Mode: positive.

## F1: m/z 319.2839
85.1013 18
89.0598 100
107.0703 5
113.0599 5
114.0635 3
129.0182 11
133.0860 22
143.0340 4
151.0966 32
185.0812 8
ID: Level 3: C18H38O4 | [M+H]+ | Triethylene Glycol Monododecyl Ether or isomer | CCCCCCCCCCCCOCCOCCOCCO Branching and double-bond position are not determined by this spectrum. It comes off at 10.9 min.
Assigned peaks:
- m/z 151.0966 C6H15O4+
- m/z 107.0703 C4H11O3+
- m/z 85.1013 C6H13+

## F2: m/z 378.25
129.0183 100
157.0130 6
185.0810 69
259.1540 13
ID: C18H32O7, seen as [M+NH4]+. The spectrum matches Tributyl citrate, CCCCOC(=O)CC(O)(CC(=O)OCCCC)C(=O)OCCCC (MSI level 2). Compound class: Organic acids and derivatives / Carboxylic acids and derivatives. It comes off at 11.3 min.
Assigned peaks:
- m/z 259.1540 C13H23O5+
- m/z 185.0810 C9H13O4+
- m/z 157.0130 C6H5O5+
- m/z 129.0183 C5H5O4+

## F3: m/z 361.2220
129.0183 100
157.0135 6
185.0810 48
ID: Level 2: Tributyl citrate | C18H32O7 | [M+H]+ | CCCCOC(=O)CC(O)(CC(=O)OCCCC)C(=O)OCCCC. Belongs to Organic acids and derivatives / Carboxylic acids and derivatives. It comes off at 11.4 min.
Assigned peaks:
- m/z 185.0810 C9H13O4+
- m/z 157.0135 C6H5O5+
- m/z 129.0183 C5H5O4+

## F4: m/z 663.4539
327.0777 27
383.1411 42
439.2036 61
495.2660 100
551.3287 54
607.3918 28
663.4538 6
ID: Putatively Tris(2,4-di-tert-butylphenyl)phosphate (C42H63O4P, [M+H]+): CC(C)(C)c1ccc(OP(=O)(Oc2ccc(C(C)(C)C)cc2C(C)(C)C)Oc2ccc(C(C)(C)C)cc2C(C)(C)C)c(C(C)(C)C)c1. Class: Organic phosphoric acids and derivatives. It comes off at 12.1 min.
Assigned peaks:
- m/z 663.4538 C42H64O4P+ (precursor)
- m/z 607.3918 C38H56O4P+ (loss of C4H8)
- m/z 551.3287 C34H48O4P+
- m/z 495.2660 C30H40O4P+
- m/z 439.2036 C26H32O4P+
- m/z 383.1411 C22H24O4P+

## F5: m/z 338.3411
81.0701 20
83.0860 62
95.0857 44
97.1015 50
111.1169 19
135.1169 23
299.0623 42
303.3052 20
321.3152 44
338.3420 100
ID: C22H43NO, [M+H]+: NCCCCCCCCCCCCCCCC(=O)C1CCCCC1 or an isomer (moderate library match). Chain, branch and double-bond positions are not determined. It comes off at 12.5 min.
Assigned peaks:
- m/z 338.3420 C22H44NO+ (precursor)
- m/z 321.3152 C22H41O+ (loss of NH3)
- m/z 303.3052 C22H39+ (loss of H2O + NH3)
- m/z 135.1169 C10H15+
- m/z 111.1169 C8H15+
- m/z 97.1015 C7H13+
- m/z 95.0857 C7H11+
- m/z 83.0860 C6H11+
- m/z 81.0701 C6H9+

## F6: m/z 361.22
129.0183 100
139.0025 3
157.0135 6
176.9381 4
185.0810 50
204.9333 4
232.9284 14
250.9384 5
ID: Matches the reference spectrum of Tributyl citrate. Formula C18H32O7, ion [M+H]+, structure CCCCOC(=O)CC(O)(CC(=O)OCCCC)C(=O)OCCCC. Isomers are not excluded. (Organic acids and derivatives > Carboxylic acids and derivatives). It comes off at 13.2 min.
Assigned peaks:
- m/z 185.0810 C9H13O4+
- m/z 157.0135 C6H5O5+
- m/z 129.0183 C5H5O4+

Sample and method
Source given for the study: environmental samples
Mass spectrometer: Q Exactive
Preparation in this study: Dissolved organic matter extracted by solid phase extraction (PPL); untargeted LC-MS/MS on a Q Exactive.
Material: coral reef dissolved organic matter (PPL extract)
Setting: coral reef incubation experiment
Extract: solid phase extraction PPL
Dataset: Coral reef DOM - REACTOME Hawaii 2017
Keywords: Coral, Incubation, Marine DOM
MassIVE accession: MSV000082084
